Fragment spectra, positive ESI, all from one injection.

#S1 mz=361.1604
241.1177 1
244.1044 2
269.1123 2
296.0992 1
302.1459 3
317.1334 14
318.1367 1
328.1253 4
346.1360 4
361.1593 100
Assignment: Ion C15H25N2O8+, likely [M+H]+ of C15H24N2O8; structure open. Estimated probability 0.93. tR 0.9 min.
Possible structures for C15H24N2O8 [M+H]+ (probability): COC1=C(NC(C(=O)O)C(C)O)CC(O)(CO)CC1=NC=C(O)CO (in silico): 14%; COC1=C(NCC(C)=O)CC(O)(CO)C(O)C1=NC(C(=O)O)C(C)O: 12%; something else: 74%
Peak formulas, by exact mass: 241.1177 C11H17N2O4+; 244.1044 C10H16N2O5+•; 269.1123 C12H17N2O5+; 302.1459 C13H22N2O6+•; 317.1334 C13H21N2O7+; 328.1253 C14H20N2O7+•; 346.1360 C14H22N2O8+•; 361.1593 C15H25N2O8+ (precursor)

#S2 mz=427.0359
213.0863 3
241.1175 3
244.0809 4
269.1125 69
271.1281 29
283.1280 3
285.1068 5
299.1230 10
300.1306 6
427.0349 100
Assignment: Not annotated. tR 1.7 min.

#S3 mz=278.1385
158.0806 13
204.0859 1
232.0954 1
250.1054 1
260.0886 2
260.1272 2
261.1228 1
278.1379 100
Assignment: Ion C15H20NO4+, likely [M+H]+ of C15H19NO4; structure open. Estimated probability 0.70. tR 2.1 min.
Peak formulas, by exact mass: 158.0806 C7H12NO3+; 232.0954 C13H14NO3+; 250.1054 C13H16NO4+; 260.1272 C15H18NO3+; 278.1379 C15H20NO4+ (precursor)

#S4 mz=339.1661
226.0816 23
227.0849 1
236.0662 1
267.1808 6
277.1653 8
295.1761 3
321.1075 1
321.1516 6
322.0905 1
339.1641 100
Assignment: C15H23N4O5+ fits the precursor and fragments; [M+H]+ of C15H22N4O5. Structure not assigned. tR 2.2 min.
Peak formulas, by exact mass: 226.0816 C9H12N3O4+; 236.0662 C10H10N3O4+; 267.1808 C13H23N4O2+; 277.1653 C14H21N4O2+; 295.1761 C14H23N4O3+; 339.1641 C15H23N4O5+ (precursor)

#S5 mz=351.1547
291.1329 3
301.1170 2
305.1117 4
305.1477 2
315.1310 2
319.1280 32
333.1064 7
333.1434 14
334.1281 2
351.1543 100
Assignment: Ion formula probably C17H23N2O6+. Estimated probability 0.75. tR 2.5 min.
Peak formulas, by exact mass: 291.1329 C15H19N2O4+; 301.1170 C16H17N2O4+; 305.1117 C15H17N2O5+; 305.1477 C16H21N2O4+; 319.1280 C16H19N2O5+; 333.1434 C17H21N2O5+; 334.1281 C17H20NO6+; 351.1543 C17H23N2O6+ (precursor)

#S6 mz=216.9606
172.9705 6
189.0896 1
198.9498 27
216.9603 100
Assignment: Ion C6H6BrN2O2+, likely [M+H]+ of C6H5BrN2O2; structure open. Estimated probability 0.89. tR 2.8 min.
Possible structures for C6H5BrN2O2 [M+H]+ (probability): O=C(O)C=Cc1[nH]cnc1Br (in silico): 16%; 3-(4-bromo-1H-pyrazol-5-yl)prop-2-enoic acid, O=C(O)C=Cc1[nH]ncc1Br: 10%; something else: 74%
Peak formulas, by exact mass: 172.9705 C5H6BrN2+; 198.9498 C6H4BrN2O+; 216.9603 C6H6BrN2O2+ (precursor)

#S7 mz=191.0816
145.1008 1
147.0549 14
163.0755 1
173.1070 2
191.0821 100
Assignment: The ion is C10H11N2O2+. Estimated probability 0.99. tR 3.1 min.
Possible structures for C10H10N2O2 [M+H]+ (probability): 3-(2-Hydroxyethyl)quinazolin-4(3H)-one, O=c1c2ccccc2ncn1CCO: 22%; something else: 78%
Peak formulas, by exact mass: 147.0549 C8H7N2O+; 191.0821 C10H11N2O2+ (precursor)

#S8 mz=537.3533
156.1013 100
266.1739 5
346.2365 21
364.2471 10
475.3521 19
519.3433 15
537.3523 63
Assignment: Ion formula probably C29H49N2O7+. Estimated probability 0.85. tR 4.4 min.
Peak formulas, by exact mass: 156.1013 C8H14NO2+; 266.1739 C15H24NO3+; 346.2365 C21H32NO3+; 364.2471 C21H34NO4+; 475.3521 C28H47N2O4+; 537.3523 C29H49N2O7+ (precursor)

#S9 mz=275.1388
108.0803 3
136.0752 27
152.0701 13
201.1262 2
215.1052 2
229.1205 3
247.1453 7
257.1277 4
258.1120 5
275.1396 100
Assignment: Not annotated. tR 4.7 min.

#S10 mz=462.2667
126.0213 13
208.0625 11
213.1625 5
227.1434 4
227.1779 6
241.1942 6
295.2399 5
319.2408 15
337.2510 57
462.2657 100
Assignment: Ion formula probably C26H40NO4S+. Estimated probability 0.64. tR 6.2 min.
Peak formulas, by exact mass: 126.0213 C2H8NO3S+; 208.0625 C7H14NO4S+; 213.1625 C16H21+; 227.1779 C17H23+; 241.1942 C18H25+; 295.2399 C22H31+; 319.2408 C24H31+; 337.2510 C24H33O+; 462.2657 C26H40NO4S+ (precursor)

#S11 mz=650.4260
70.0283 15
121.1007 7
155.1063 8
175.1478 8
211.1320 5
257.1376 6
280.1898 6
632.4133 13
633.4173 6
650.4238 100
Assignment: Ion formula probably C36H60NO9+. Estimated probability 0.61. tR 7.4 min.
Peak formulas, by exact mass: 70.0283 C3H4NO+; 121.1007 C9H13+; 155.1063 C9H15O2+; 175.1478 C13H19+; 211.1320 C12H19O3+; 257.1376 C13H21O5+; 280.1898 C16H26NO3+; 632.4133 C36H58NO8+; 650.4238 C36H60NO9+ (precursor)

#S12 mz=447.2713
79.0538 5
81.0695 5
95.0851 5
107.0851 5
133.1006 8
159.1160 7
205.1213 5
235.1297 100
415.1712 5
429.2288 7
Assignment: The ion is C24H40NaO6+. Estimated probability 0.93. tR 7.5 min.
Peak formulas, by exact mass: 79.0538 C6H7+; 81.0695 C6H9+; 95.0851 C7H11+; 107.0851 C8H11+; 133.1006 C10H13+; 159.1160 C12H15+; 205.1213 C13H17O2+; 235.1297 C12H20NaO3+

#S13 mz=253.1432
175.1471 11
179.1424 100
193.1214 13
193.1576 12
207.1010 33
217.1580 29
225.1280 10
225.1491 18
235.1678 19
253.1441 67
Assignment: The ion is C14H21O4+. Estimated probability 0.99. tR 7.7 min.
Peak formulas, by exact mass: 175.1471 C13H19+; 179.1424 C12H19O+; 193.1214 C12H17O2+; 207.1010 C12H15O3+; 253.1441 C14H21O4+ (precursor)

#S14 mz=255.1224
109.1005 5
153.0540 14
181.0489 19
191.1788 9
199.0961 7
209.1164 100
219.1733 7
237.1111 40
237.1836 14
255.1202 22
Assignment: The ion is C13H19O5+. Estimated probability 1.00. tR 8.1 min.
Peak formulas, by exact mass: 109.1005 C8H13+; 153.0540 C8H9O3+; 181.0489 C9H9O4+; 199.0961 C10H15O4+; 209.1164 C12H17O3+; 237.1111 C13H17O4+; 255.1202 C13H19O5+ (precursor)

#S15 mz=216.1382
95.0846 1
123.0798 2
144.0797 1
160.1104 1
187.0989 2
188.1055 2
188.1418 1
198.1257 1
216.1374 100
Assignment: The ion is C14H18NO+. Estimated probability 0.99. tR 8.1 min.
Peak formulas, by exact mass: 95.0846 C7H11+; 123.0798 C8H11O+; 144.0797 C10H10N+; 187.0989 C12H13NO+•; 188.1055 C12H14NO+; 188.1418 C13H18N+; 216.1374 C14H18NO+ (precursor)

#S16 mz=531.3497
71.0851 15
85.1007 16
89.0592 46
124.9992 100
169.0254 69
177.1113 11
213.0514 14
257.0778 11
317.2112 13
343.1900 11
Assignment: Ion C26H52NaO9+, likely [M+Na]+ of C26H52O9; structure open. This ion alone may not settle the call. Estimated probability 0.92. tR 9.8 min.
Peak formulas, by exact mass: 71.0851 C5H11+; 85.1007 C6H13+; 89.0592 C4H9O2+; 177.1113 C8H17O4+

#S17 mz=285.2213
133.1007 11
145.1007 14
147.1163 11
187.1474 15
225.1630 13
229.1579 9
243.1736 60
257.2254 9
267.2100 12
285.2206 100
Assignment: The ion is C20H29O+. Class: Prenol lipids. Estimated probability 0.99. tR 10.4 min.
Peak formulas, by exact mass: 133.1007 C10H13+; 145.1007 C11H13+; 147.1163 C11H15+; 187.1474 C14H19+; 225.1630 C17H21+; 229.1579 C16H21O+; 243.1736 C17H23O+; 257.2254 C19H29+; 267.2100 C20H27+; 285.2206 C20H29O+ (precursor)

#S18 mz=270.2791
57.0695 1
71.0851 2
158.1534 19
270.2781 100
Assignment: Ion C17H36NO+, likely [M+H]+ of C17H35NO; structure open. Estimated probability 0.91. tR 10.6 min.
Possible structures for C17H35NO [M+H]+ (probability): N-octylnonanamide, CCCCCCCCNC(=O)CCCCCCCC: 15%; N,N-dioctylformamide, CCCCCCCCN(C=O)CCCCCCCC: 4%; N-(2-ethylhexyl)nonanamide, CCCCCCCCC(=O)NCC(CC)CCCC: 3%; something else: 78%
Peak formulas, by exact mass: 71.0851 C5H11+; 158.1534 C9H20NO+; 270.2781 C17H36NO+ (precursor)

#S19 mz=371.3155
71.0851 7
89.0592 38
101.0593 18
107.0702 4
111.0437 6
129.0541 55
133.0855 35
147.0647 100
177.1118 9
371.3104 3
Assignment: Formula C22H42O4, ion [M+H]+. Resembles Di(2-ethylhexyl) adipate (CCCCC(CC)COC(=O)CCCCC(=O)OCC(CC)CCCC) but not peak for peak; possibly an isomer. tR 11.2 min.
Peak formulas, by exact mass: 71.0851 C5H11+; 101.0593 C5H9O2+; 111.0437 C6H7O2+; 129.0541 C6H9O3+; 147.0647 C6H11O4+; 371.3104 C22H43O4+ (precursor)

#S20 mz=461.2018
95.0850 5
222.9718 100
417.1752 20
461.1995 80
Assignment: C21H33O11+ fits the precursor and fragments; [M+H]+ of C21H32O11. Structure not assigned. tR 11.5 min.
Peak formulas, by exact mass: 95.0850 C7H11+; 222.9718 C5H3O10+; 417.1752 C19H29O10+; 461.1995 C21H33O11+ (precursor)

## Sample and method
Source given for the study: environmental samples
Acquired on: LTQ Orbitrap Elite
Study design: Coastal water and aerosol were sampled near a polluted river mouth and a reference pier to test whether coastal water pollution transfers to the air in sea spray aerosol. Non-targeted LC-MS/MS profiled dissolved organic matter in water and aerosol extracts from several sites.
Setting: pier ocean water
Method: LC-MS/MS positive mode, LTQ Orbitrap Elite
Extract: PPL solid-phase extraction
Latitude and longitude as deposited: 32.87 N, 117.26 W
Material: seawater or river water
Dataset: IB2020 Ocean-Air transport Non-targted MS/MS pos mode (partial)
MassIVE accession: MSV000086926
